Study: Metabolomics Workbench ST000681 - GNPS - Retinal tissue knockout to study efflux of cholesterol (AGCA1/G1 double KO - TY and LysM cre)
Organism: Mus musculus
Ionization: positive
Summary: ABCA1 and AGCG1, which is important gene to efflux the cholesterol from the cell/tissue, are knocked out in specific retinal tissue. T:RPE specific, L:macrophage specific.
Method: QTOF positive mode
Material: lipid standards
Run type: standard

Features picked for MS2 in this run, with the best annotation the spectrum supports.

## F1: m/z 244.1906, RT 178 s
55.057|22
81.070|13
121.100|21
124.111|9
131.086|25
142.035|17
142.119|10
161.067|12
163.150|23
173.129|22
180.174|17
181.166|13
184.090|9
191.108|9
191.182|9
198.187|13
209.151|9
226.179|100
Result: Ion C13H26NO3+, likely [M+H]+ of C13H25NO3; structure open.
Annotated peaks: 81.070 C6H9+ (loss of C7H17NO3); 121.100 C9H13+ (loss of C4H13NO3); 124.111 C8H14N+ (loss of C5H12O3); 131.086 C10H11+ (loss of C3H15NO3); 180.174 C12H22N+ (loss of CH2O2 + H2O); 226.179 C13H24NO2+ (loss of H2O)
Candidates for C13H25NO3 [M+H]+, with the chance of each: N-Undecanoylglycine, CCCCCCCCCCC(=O)NCC(=O)O 42%; none of these 58%

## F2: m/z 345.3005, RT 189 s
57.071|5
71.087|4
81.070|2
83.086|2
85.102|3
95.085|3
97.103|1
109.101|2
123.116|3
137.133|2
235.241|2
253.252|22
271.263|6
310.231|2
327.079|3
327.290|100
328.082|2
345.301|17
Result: Ion formula C20H41O4+; adduct and structure open. Class: Glycerolipids.
Annotated peaks: 253.252 C17H33O+ (loss of C3H8O3); 271.263 C17H35O2+ (loss of C3H6O2); 327.290 C20H39O3+ (loss of H2O); 345.301 C20H41O4+ (precursor)

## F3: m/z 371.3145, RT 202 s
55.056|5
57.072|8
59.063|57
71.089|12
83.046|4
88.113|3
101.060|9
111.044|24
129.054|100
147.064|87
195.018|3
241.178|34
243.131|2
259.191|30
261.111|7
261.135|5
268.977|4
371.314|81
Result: Ion C22H43O4+, likely [M+H]+ of C22H42O4; structure open. Class: Fatty Acyls.
Annotated peaks: 101.060 C5H9O2+; 111.044 C6H7O2+; 129.054 C6H9O3+; 147.064 C6H11O4+; 241.178 C14H25O3+ (loss of C8H18O); 259.191 C14H27O4+ (loss of C8H16); 371.314 C22H43O4+ (precursor)
Candidates for C22H42O4 [M+H]+, with the chance of each: Di(2-ethylhexyl) adipate, CCCCC(CC)COC(=O)CCCCC(=O)OCC(CC)CCCC 30%; Dioctyl adipate, CCCCCCCCOC(=O)CCCCC(=O)OCCCCCCCC 12%; bis(6-methylheptyl) hexanedioate, CC(C)CCCCCOC(=O)CCCCC(=O)OCCCCCC(C)C 4%; none of these 54%

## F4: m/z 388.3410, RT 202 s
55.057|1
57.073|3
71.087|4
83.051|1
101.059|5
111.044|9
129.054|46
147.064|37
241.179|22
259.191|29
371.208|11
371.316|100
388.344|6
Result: Ion formula C22H46NO4+; adduct and structure open. Class: Fatty Acyls.
Annotated peaks: 101.059 C5H9O2+; 111.044 C6H7O2+; 129.054 C6H9O3+; 147.064 C6H11O4+; 259.191 C14H27O4+ (loss of C8H19N); 371.316 C22H43O4+ (loss of NH3); 388.344 C22H46NO4+ (precursor)

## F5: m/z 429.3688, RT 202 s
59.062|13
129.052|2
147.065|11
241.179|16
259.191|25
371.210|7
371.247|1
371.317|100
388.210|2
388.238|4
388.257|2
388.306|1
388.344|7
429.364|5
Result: Ion formula C24H49N2O4+; adduct and structure open. Another ion of the same compound would help confirm this.
Annotated peaks: 59.062 C2H7N2+; 147.065 C6H11O4+; 241.179 C14H25O3+ (loss of C10H24N2O); 259.191 C14H27O4+ (loss of C10H22N2); 371.317 C22H43O4+ (loss of C2H6N2); 388.344 C22H46NO4+ (loss of C2H3N); 429.364 C24H49N2O4+ (precursor)
